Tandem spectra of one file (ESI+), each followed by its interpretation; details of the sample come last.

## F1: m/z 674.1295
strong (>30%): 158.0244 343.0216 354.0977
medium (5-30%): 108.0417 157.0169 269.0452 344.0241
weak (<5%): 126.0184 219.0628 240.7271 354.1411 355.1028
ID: Unassigned. Elutes at 71 s.

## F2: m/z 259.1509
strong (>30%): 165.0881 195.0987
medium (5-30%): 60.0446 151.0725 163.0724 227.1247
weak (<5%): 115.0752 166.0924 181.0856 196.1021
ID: Likely formula C9H18N6O3 ([M+H]+, ion C9H19N6O3+). Confidence 0.95. Elutes at 72 s.
Possible structures for C9H18N6O3 [M+H]+ (probability): COCNc1nc(NCOC)nc(NCOC)n1, p=45%; COCNc1nc(N)nc(N(COC)COC)n1, p=24%; none of these, p=31%
Peaks: m/z 60.0446 C2H6NO+ loss of C7H13N5O2; m/z 163.0724 C6H7N6+ loss of C3H12O3; m/z 165.0881 C6H9N6+ loss of C3H10O3; m/z 195.0987 C7H11N6O+ loss of C2H8O2; m/z 227.1247 C8H15N6O2+ loss of CH4O

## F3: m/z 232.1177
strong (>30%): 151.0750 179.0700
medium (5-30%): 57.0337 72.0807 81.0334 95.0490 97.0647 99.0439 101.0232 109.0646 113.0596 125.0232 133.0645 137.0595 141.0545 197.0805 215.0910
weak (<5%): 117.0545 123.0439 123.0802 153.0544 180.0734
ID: Likely formula C10H14O5 ([M+NH4]+, ion C10H18NO5+). Confidence 0.94. Elutes at 72 s.
Peaks: m/z 57.0337 C3H5O+ loss of C7H13NO4; m/z 81.0334 C5H5O+ loss of C5H13NO4; m/z 95.0490 C6H7O+ loss of C4H11NO4; m/z 97.0647 C6H9O+ loss of C4H9NO4; m/z 99.0439 C5H7O2+ loss of C5H11NO3; m/z 101.0232 C4H5O3+ loss of C6H13NO2; m/z 109.0646 C7H9O+ loss of C3H9NO4; m/z 113.0596 C6H9O2+ loss of C4H9NO3; m/z 123.0439 C7H7O2+ loss of C3H11NO3; m/z 123.0802 C8H11O+ loss of C2H7NO4; m/z 125.0232 C6H5O3+ loss of C4H13NO2; m/z 133.0645 C9H9O+ loss of CH9NO4; m/z 137.0595 C8H9O2+ loss of C2H9NO3; m/z 141.0545 C7H9O3+ loss of C3H9NO2; m/z 151.0750 C9H11O2+ loss of CH7NO3; m/z 153.0544 C8H9O3+ loss of C2H9NO2; m/z 179.0700 C10H11O3+ loss of 2 H2O + NH3; m/z 197.0805 C10H13O4+ loss of H2O + NH3; m/z 215.0910 C10H15O5+ loss of NH3

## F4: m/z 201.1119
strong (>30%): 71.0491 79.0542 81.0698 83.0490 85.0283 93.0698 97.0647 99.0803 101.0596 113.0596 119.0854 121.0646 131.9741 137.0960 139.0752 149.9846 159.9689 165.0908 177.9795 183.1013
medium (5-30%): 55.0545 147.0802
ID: The ion is C10H17O4+. Confidence 0.99. Elutes at 73 s.
Peaks: m/z 55.0545 C4H7+ loss of C6H10O4; m/z 71.0491 C4H7O+ loss of C6H10O3; m/z 79.0542 C6H7+ loss of C4H10O4; m/z 81.0698 C6H9+ loss of C4H8O4; m/z 83.0490 C5H7O+ loss of C5H10O3; m/z 85.0283 C4H5O2+ loss of C6H12O2; m/z 93.0698 C7H9+ loss of C3H8O4; m/z 97.0647 C6H9O+ loss of C4H8O3; m/z 99.0803 C6H11O+ loss of C4H6O3; m/z 101.0596 C5H9O2+ loss of C5H8O2; m/z 113.0596 C6H9O2+ loss of C4H8O2; m/z 119.0854 C9H11+ loss of CH6O4; m/z 121.0646 C8H9O+ loss of C2H8O3; m/z 137.0960 C9H13O+ loss of CH2O2 + H2O; m/z 139.0752 C8H11O2+ loss of C2H6O2; m/z 147.0802 C10H11O+ loss of 3 H2O; m/z 165.0908 C10H13O2+ loss of 2 H2O; m/z 183.1013 C10H15O3+ loss of H2O

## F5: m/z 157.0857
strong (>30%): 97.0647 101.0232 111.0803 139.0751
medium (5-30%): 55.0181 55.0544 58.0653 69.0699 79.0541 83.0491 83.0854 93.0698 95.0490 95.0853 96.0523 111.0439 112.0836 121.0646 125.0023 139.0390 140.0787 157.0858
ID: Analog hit: Terrein | CC=CC1=CC(=O)C(O)C1O | [M+H]+ | delta +2.0157 | +H2. So [M+H]+ of C8H12O3. The scaffold is a hypothesis. Elutes at 74 s.
Peaks: m/z 79.0541 C6H7+ loss of C2H6O3; m/z 83.0854 C6H11+ loss of C2H2O3; m/z 93.0698 C7H9+ loss of CH2O2 + H2O; m/z 95.0490 C6H7O+ loss of C2H6O2; m/z 95.0853 C7H11+ loss of CH2O3; m/z 97.0647 C6H9O+ loss of C2H4O2; m/z 111.0439 C6H7O2+ loss of C2H6O; m/z 111.0803 C7H11O+ loss of CH2O2; m/z 121.0646 C8H9O+ loss of 2 H2O; m/z 139.0751 C8H11O2+ loss of H2O; m/z 157.0858 precursor

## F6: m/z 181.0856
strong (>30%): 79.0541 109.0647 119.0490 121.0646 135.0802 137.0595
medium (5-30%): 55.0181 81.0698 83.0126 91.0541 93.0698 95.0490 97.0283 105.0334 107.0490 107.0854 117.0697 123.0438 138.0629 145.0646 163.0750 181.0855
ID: The ion is C10H13O3+. Confidence 1.00. Elutes at 74 s.
Peaks: m/z 55.0181 C3H3O+ loss of C7H10O2; m/z 79.0541 C6H7+ loss of C4H6O3; m/z 81.0698 C6H9+ loss of C4H4O3; m/z 83.0126 C4H3O2+ loss of C6H10O; m/z 91.0541 C7H7+ loss of C3H6O3; m/z 93.0698 C7H9+ loss of C3H4O3; m/z 95.0490 C6H7O+ loss of C4H6O2; m/z 97.0283 C5H5O2+ loss of C5H8O; m/z 105.0334 C7H5O+ loss of C3H8O2; m/z 107.0490 C7H7O+ loss of C3H6O2; m/z 107.0854 C8H11+ loss of C2H2O3; m/z 109.0647 C7H9O+ loss of C3H4O2; m/z 117.0697 C9H9+ loss of CH2O2 + H2O; m/z 119.0490 C8H7O+ loss of C2H6O2; m/z 121.0646 C8H9O+ loss of C2H4O2; m/z 123.0438 C7H7O2+ loss of C3H6O; m/z 135.0802 C9H11O+ loss of CH2O2; m/z 137.0595 C8H9O2+ loss of C2H4O; m/z 145.0646 C10H9O+ loss of 2 H2O; m/z 163.0750 C10H11O2+ loss of H2O; m/z 181.0855 precursor

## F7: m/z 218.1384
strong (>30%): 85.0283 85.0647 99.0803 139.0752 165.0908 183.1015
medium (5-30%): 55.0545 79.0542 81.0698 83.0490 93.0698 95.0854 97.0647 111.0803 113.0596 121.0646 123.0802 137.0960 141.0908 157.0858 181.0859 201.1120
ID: The ion is C10H20NO4+. Confidence 1.00. Elutes at 77 s.
Peaks: m/z 55.0545 C4H7+ loss of C6H13NO4; m/z 79.0542 C6H7+ loss of C4H13NO4; m/z 81.0698 C6H9+ loss of C4H11NO4; m/z 83.0490 C5H7O+ loss of C5H13NO3; m/z 85.0283 C4H5O2+ loss of C6H15NO2; m/z 85.0647 C5H9O+ loss of C5H11NO3; m/z 93.0698 C7H9+ loss of C3H11NO4; m/z 95.0854 C7H11+ loss of C3H9NO4; m/z 97.0647 C6H9O+ loss of C4H11NO3; m/z 99.0803 C6H11O+ loss of C4H9NO3; m/z 111.0803 C7H11O+ loss of C3H9NO3; m/z 113.0596 C6H9O2+ loss of C4H11NO2; m/z 121.0646 C8H9O+ loss of C2H11NO3; m/z 123.0802 C8H11O+ loss of C2H9NO3; m/z 137.0960 C9H13O+ loss of CH7NO3; m/z 139.0752 C8H11O2+ loss of C2H9NO2; m/z 141.0908 C8H13O2+ loss of C2H7NO2; m/z 157.0858 C8H13O3+ loss of C2H7NO; m/z 165.0908 C10H13O2+ loss of 2 H2O + NH3; m/z 183.1015 C10H15O3+ loss of H2O + NH3; m/z 201.1120 C10H17O4+ loss of NH3

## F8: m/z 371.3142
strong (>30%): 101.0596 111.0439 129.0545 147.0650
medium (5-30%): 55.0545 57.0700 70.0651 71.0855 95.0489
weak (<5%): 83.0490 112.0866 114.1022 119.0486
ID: Di(2-ethylhexyl) adipate, C22H42O4, [M+H]+, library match (level 2). SMILES CCCCC(CC)COC(=O)CCCCC(=O)OCC(CC)CCCC. Elutes at 81 s.
Peaks: m/z 55.0545 C4H7+; m/z 57.0700 C4H9+ (piece *CCCC); m/z 71.0855 C5H11+; m/z 101.0596 C5H9O2+; m/z 111.0439 C6H7O2+; m/z 129.0545 C6H9O3+; m/z 147.0650 C6H11O4+

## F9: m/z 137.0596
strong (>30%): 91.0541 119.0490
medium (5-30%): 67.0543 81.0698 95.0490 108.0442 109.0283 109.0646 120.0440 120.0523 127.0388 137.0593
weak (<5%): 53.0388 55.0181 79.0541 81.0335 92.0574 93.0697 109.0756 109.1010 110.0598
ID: The ion is C8H9O2+. Confidence 1.00. Elutes at 82 s.
Peaks: m/z 67.0543 C5H7+ loss of C3H2O2; m/z 79.0541 C6H7+ loss of C2H2O2; m/z 81.0335 C5H5O+ loss of C3H4O; m/z 81.0698 C6H9+ loss of C2O2; m/z 91.0541 C7H7+ loss of CH2O2; m/z 93.0697 C7H9+ loss of CO2; m/z 95.0490 C6H7O+ loss of C2H2O; m/z 109.0283 C6H5O2+ loss of C2H4; m/z 109.0646 C7H9O+ loss of CO; m/z 119.0490 C8H7O+ loss of H2O; m/z 137.0593 precursor

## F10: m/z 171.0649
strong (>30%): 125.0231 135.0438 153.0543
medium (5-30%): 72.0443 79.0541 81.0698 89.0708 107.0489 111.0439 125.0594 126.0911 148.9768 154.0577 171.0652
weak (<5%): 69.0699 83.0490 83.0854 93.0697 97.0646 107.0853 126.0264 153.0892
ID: Likely formula C8H10O4 ([M+H]+, ion C8H11O4+). Confidence 0.94. Elutes at 83 s.
Peaks: m/z 79.0541 C6H7+ loss of C2H4O4; m/z 81.0698 C6H9+ loss of C2H2O4; m/z 97.0646 C6H9O+ loss of C2H2O3; m/z 107.0489 C7H7O+ loss of CH2O2 + H2O; m/z 111.0439 C6H7O2+ loss of C2H4O2; m/z 125.0231 C6H5O3+ loss of C2H6O; m/z 125.0594 C7H9O2+ loss of CH2O2; m/z 135.0438 C8H7O2+ loss of 2 H2O; m/z 153.0543 C8H9O3+ loss of H2O; m/z 171.0652 precursor

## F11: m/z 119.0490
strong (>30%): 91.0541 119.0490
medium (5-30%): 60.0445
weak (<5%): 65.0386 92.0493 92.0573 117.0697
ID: The ion is C8H7O+. Confidence 1.00. Elutes at 83 s.
Possible structures (probability): Phenylacetic acid, O=C(O)Cc1ccccc1 as [M+H-H2O]+, p=30%; Benzofuran, c1ccc2occc2c1 as [M+H]+, p=9%; none of these, p=61%
Peaks: m/z 91.0541 C7H7+ loss of CO; m/z 119.0490 precursor

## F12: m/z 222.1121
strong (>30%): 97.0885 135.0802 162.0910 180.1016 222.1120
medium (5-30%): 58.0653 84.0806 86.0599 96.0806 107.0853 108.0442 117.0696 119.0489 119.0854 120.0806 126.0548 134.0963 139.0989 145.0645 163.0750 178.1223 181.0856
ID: The ion is C12H16NO3+. Confidence 1.00. Elutes at 84 s.
Peaks: m/z 58.0653 C3H8N+ loss of C9H8O3; m/z 84.0806 C5H10N+ loss of C7H6O3; m/z 86.0599 C4H8NO+ loss of C8H8O2; m/z 96.0806 C6H10N+ loss of C6H6O3; m/z 107.0853 C8H11+ loss of C4H5NO3; m/z 108.0442 C6H6NO+ loss of C6H10O2; m/z 117.0696 C9H9+ loss of C3H7NO3; m/z 119.0489 C8H7O+ loss of C4H9NO2; m/z 119.0854 C9H11+ loss of C3H5NO3; m/z 120.0806 C8H10N+ loss of C4H6O3; m/z 126.0548 C6H8NO2+ loss of C6H8O; m/z 134.0963 C9H12N+ loss of C3H4O3; m/z 135.0802 C9H11O+ loss of C3H5NO2; m/z 145.0645 C10H9O+ loss of C2H7NO2; m/z 162.0910 C10H12NO+ loss of C2H4O2; m/z 163.0750 C10H11O2+ loss of C2H5NO; m/z 178.1223 C11H16NO+ loss of CO2; m/z 180.1016 C10H14NO2+ loss of C2H2O; m/z 181.0856 C10H13O3+ loss of C2H3N; m/z 222.1120 precursor

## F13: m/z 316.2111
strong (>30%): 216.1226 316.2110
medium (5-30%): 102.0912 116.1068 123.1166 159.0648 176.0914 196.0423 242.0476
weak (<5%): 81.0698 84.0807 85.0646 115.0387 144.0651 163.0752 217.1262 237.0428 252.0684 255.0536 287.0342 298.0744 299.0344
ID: Likely formula C16H29NO5 ([M+H]+, ion C16H30NO5+). Confidence 0.93. Elutes at 88 s.
Possible structures for C16H29NO5 [M+H]+ (probability): COC(=O)CCC(=O)OCCN1C(C)(C)CC(O)CC1(C)C, p=28%; C=C(CC(=O)OC)OOCCN1C(C)(C)CC(O)CC1(C)C, p=12%; COC(=O)CCC(=O)OCCN1C(C)(C)CCC(O)C1(C)C, p=5%; none of these, p=55%
Peaks: m/z 81.0698 C6H9+; m/z 84.0807 C5H10N+; m/z 85.0646 C5H9O+; m/z 102.0912 C5H12NO+; m/z 115.0387 C5H7O3+; m/z 116.1068 C6H14NO+; m/z 123.1166 C9H15+ loss of C7H15NO5; m/z 159.0648 C7H11O4+ loss of C9H19NO; m/z 176.0914 C7H14NO4+ loss of C9H16O; m/z 216.1226 C10H18NO4+ loss of C6H12O; m/z 316.2110 precursor

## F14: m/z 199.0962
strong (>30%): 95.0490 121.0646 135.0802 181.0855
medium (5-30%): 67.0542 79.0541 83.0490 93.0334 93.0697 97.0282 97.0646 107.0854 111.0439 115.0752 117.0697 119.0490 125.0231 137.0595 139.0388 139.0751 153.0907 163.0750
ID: Likely formula C10H14O4 ([M+H]+, ion C10H15O4+). Confidence 0.95. Elutes at 88 s.
Peaks: m/z 67.0542 C5H7+ loss of C5H8O4; m/z 79.0541 C6H7+ loss of C4H8O4; m/z 83.0490 C5H7O+ loss of C5H8O3; m/z 93.0334 C6H5O+ loss of C4H10O3; m/z 93.0697 C7H9+ loss of C3H6O4; m/z 95.0490 C6H7O+ loss of C4H8O3; m/z 97.0282 C5H5O2+ loss of C5H10O2; m/z 97.0646 C6H9O+ loss of C4H6O3; m/z 107.0854 C8H11+ loss of C2H4O4; m/z 111.0439 C6H7O2+ loss of C4H8O2; m/z 115.0752 C6H11O2+ loss of C4H4O2; m/z 117.0697 C9H9+ loss of CH6O4; m/z 119.0490 C8H7O+ loss of C2H8O3; m/z 121.0646 C8H9O+ loss of C2H6O3; m/z 125.0231 C6H5O3+ loss of C4H10O; m/z 135.0802 C9H11O+ loss of CH2O2 + H2O; m/z 137.0595 C8H9O2+ loss of C2H6O2; m/z 139.0388 C7H7O3+ loss of C3H8O; m/z 139.0751 C8H11O2+ loss of C2H4O2; m/z 153.0907 C9H13O2+ loss of CH2O2; m/z 163.0750 C10H11O2+ loss of 2 H2O; m/z 181.0855 C10H13O3+ loss of H2O

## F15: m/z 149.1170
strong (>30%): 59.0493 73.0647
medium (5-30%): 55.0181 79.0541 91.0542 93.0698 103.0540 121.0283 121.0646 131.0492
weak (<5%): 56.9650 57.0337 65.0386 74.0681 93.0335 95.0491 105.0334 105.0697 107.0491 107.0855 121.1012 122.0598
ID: Likely formula C7H16O3 ([M+H]+, ion C7H17O3+). Confidence 0.93. Elutes at 91 s.
Peaks: m/z 55.0181 C3H3O+ loss of C4H14O2; m/z 57.0337 C3H5O+ loss of C4H12O2; m/z 59.0493 C3H7O+ loss of C4H10O2; m/z 65.0386 C5H5+ loss of C2H12O3; m/z 73.0647 C4H9O+ loss of C3H8O2; m/z 79.0541 C6H7+ loss of CH10O3

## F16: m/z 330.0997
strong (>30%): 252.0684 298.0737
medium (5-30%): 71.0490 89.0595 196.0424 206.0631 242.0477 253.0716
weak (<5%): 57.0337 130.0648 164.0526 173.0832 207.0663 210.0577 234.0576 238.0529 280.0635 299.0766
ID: Likely formula C14H19NO6S ([M+H]+, ion C14H20NO6S+). Confidence 0.97. Elutes at 95 s.
Peaks: m/z 71.0490 C4H7O+; m/z 89.0595 C4H9O2+; m/z 196.0424 C9H10NO2S+ loss of C5H10O4; m/z 206.0631 C11H12NOS+ loss of C3H8O5; m/z 234.0576 C12H12NO2S+ loss of C2H8O4; m/z 242.0477 C10H12NO4S+ loss of C4H8O2; m/z 252.0684 C12H14NO3S+ loss of C2H6O3; m/z 298.0737 C13H16NO5S+ loss of CH4O

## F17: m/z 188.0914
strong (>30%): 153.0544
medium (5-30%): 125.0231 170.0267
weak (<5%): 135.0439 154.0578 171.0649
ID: Likely formula C8H10O4 ([M+NH4]+, ion C8H14NO4+). Confidence 0.99. Elutes at 96 s.
Peaks: m/z 125.0231 C6H5O3+ loss of C2H9NO; m/z 135.0439 C8H7O2+ loss of 2 H2O + NH3; m/z 153.0544 C8H9O3+ loss of H2O + NH3; m/z 171.0649 C8H11O4+ loss of NH3

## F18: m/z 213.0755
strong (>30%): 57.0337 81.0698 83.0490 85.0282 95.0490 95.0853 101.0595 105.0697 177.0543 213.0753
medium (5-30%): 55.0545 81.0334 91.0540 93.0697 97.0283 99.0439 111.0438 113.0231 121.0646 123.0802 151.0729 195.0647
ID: The ion is C10H13O5+. Confidence 0.93. Elutes at 97 s.
Peaks: m/z 55.0545 C4H7+ loss of C6H6O5; m/z 57.0337 C3H5O+ loss of C7H8O4; m/z 81.0334 C5H5O+ loss of C5H8O4; m/z 81.0698 C6H9+ loss of C4H4O5; m/z 83.0490 C5H7O+ loss of C5H6O4; m/z 85.0282 C4H5O2+ loss of C6H8O3; m/z 91.0540 C7H7+ loss of C3H6O5; m/z 93.0697 C7H9+ loss of C3H4O5; m/z 95.0490 C6H7O+ loss of C4H6O4; m/z 95.0853 C7H11+ loss of C3H2O5; m/z 97.0283 C5H5O2+ loss of C5H8O3; m/z 99.0439 C5H7O2+ loss of C5H6O3; m/z 101.0595 C5H9O2+ loss of C5H4O3; m/z 105.0697 C8H9+ loss of C2H4O5; m/z 111.0438 C6H7O2+ loss of C4H6O3; m/z 113.0231 C5H5O3+ loss of C5H8O2; m/z 121.0646 C8H9O+ loss of C2H4O4; m/z 123.0802 C8H11O+ loss of C2H2O4; m/z 177.0543 C10H9O3+ loss of 2 H2O; m/z 195.0647 C10H11O4+ loss of H2O; m/z 213.0753 precursor

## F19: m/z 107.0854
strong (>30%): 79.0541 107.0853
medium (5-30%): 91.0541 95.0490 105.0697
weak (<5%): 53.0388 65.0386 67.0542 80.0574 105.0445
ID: The ion is C8H11+. Confidence 1.00. Elutes at 99 s.
Peaks: m/z 53.0388 C4H5+ loss of C4H6; m/z 65.0386 C5H5+ loss of C3H6; m/z 79.0541 C6H7+ loss of C2H4; m/z 91.0541 C7H7+ loss of CH4; m/z 107.0853 precursor

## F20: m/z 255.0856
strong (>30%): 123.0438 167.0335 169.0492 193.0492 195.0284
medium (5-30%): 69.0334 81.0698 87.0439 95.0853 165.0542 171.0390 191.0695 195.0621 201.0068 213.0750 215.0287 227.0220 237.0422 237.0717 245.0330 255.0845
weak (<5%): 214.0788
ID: Likely formula C12H14O6 ([M+H]+, ion C12H15O6+). Confidence 0.96. Elutes at 100 s.
Peaks: m/z 69.0334 C4H5O+ loss of C8H10O5; m/z 81.0698 C6H9+ loss of C6H6O6; m/z 87.0439 C4H7O2+ loss of C8H8O4; m/z 95.0853 C7H11+ loss of C5H4O6; m/z 123.0438 C7H7O2+ loss of C5H8O4; m/z 165.0542 C9H9O3+ loss of C3H6O3; m/z 167.0335 C8H7O4+ loss of C4H8O2; m/z 169.0492 C8H9O4+ loss of C4H6O2; m/z 191.0695 C11H11O3+ loss of CH2O2 + H2O; m/z 193.0492 C10H9O4+ loss of C2H6O2; m/z 195.0284 C9H7O5+ loss of C3H8O; m/z 213.0750 C10H13O5+ loss of C2H2O; m/z 255.0845 precursor

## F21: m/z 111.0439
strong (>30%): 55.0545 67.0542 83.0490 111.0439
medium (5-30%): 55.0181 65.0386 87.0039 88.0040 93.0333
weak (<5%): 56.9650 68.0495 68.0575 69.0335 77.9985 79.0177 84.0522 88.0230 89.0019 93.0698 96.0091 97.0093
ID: The ion is C6H7O2+. Confidence 1.00. May be an in-source fragment of F18. Elutes at 100 s.
Peaks: m/z 55.0181 C3H3O+ loss of C3H4O; m/z 55.0545 C4H7+ loss of C2O2; m/z 65.0386 C5H5+ loss of CH2O2; m/z 67.0542 C5H7+ loss of CO2; m/z 83.0490 C5H7O+ loss of CO; m/z 93.0333 C6H5O+ loss of H2O; m/z 111.0439 precursor

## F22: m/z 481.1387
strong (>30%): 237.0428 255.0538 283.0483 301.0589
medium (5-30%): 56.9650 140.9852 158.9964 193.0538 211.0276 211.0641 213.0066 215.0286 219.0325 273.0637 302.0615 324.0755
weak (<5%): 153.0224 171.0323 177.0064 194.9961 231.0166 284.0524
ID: No confident match or formula. Elutes at 100 s.

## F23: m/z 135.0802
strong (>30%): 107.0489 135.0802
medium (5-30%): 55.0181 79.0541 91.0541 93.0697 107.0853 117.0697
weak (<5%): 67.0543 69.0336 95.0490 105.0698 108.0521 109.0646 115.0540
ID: The ion is C9H11O+. Confidence 1.00. Elutes at 101 s.
Peaks: m/z 55.0181 C3H3O+ loss of C6H8; m/z 67.0543 C5H7+ loss of C4H4O; m/z 79.0541 C6H7+ loss of C3H4O; m/z 91.0541 C7H7+ loss of C2H4O; m/z 93.0697 C7H9+ loss of C2H2O; m/z 105.0698 C8H9+ loss of CH2O; m/z 107.0489 C7H7O+ loss of C2H4; m/z 107.0853 C8H11+ loss of CO; m/z 117.0697 C9H9+ loss of H2O; m/z 135.0802 precursor

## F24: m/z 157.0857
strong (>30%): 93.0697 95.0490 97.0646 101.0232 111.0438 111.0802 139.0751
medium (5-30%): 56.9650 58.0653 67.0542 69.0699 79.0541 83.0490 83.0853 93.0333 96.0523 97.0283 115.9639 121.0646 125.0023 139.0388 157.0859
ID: Level 4: C8H13O3+. Elutes at 102 s.
Peaks: m/z 67.0542 C5H7+ loss of C3H6O3; m/z 69.0699 C5H9+ loss of C3H4O3; m/z 79.0541 C6H7+ loss of C2H6O3; m/z 83.0490 C5H7O+ loss of C3H6O2; m/z 83.0853 C6H11+ loss of C2H2O3; m/z 93.0333 C6H5O+ loss of C2H8O2; m/z 93.0697 C7H9+ loss of CH2O2 + H2O; m/z 95.0490 C6H7O+ loss of C2H6O2; m/z 97.0283 C5H5O2+ loss of C3H8O; m/z 97.0646 C6H9O+ loss of C2H4O2; m/z 101.0232 C4H5O3+ loss of C4H8; m/z 111.0438 C6H7O2+ loss of C2H6O; m/z 111.0802 C7H11O+ loss of CH2O2; m/z 121.0646 C8H9O+ loss of 2 H2O; m/z 139.0751 C8H11O2+ loss of H2O; m/z 157.0859 precursor

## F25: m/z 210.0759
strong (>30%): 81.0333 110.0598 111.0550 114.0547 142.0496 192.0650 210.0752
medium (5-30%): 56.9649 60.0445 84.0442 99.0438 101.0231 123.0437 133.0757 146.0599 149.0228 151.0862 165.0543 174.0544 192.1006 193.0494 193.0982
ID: Likely formula C10H11NO4 ([M+H]+, ion C10H12NO4+). Confidence 0.84. Elutes at 102 s.
Possible structures for C10H11NO4 [M+H]+ (probability): 1-(2-furylmethyl)-5-oxopyrrolidine-3-carboxylic acid, O=C(O)C1CC(=O)N(Cc2ccco2)C1, p=48%; CN1CC23C=CC(O2)C(C(=O)O)C3C1=O, p=5%; none of these, p=47%
Peaks: m/z 60.0445 C2H6NO+ loss of C8H6O3; m/z 81.0333 C5H5O+ loss of C5H7NO3; m/z 84.0442 C4H6NO+ loss of C6H6O3; m/z 99.0438 C5H7O2+ loss of C5H5NO2; m/z 101.0231 C4H5O3+ loss of C6H7NO; m/z 110.0598 C6H8NO+ loss of C4H4O3; m/z 114.0547 C5H8NO2+ loss of C5H4O2; m/z 123.0437 C7H7O2+ loss of C3H5NO2; m/z 142.0496 C6H8NO3+ loss of C4H4O; m/z 146.0599 C9H8NO+ loss of CH2O2 + H2O; m/z 149.0228 C8H5O3+ loss of C2H7NO; m/z 165.0543 C9H9O3+ loss of CH3NO; m/z 174.0544 C10H8NO2+ loss of 2 H2O; m/z 192.0650 C10H10NO3+ loss of H2O; m/z 193.0494 C10H9O4+ loss of NH3; m/z 210.0752 precursor

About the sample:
Source: Alternaria
Acquired on: Q Exactive
Method: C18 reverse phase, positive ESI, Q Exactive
Extract: ethyl acetate
Time: 3 weeks
Material: fungal culture extract
Data set: Chemical and Genetic Fungal Diversity
Accession: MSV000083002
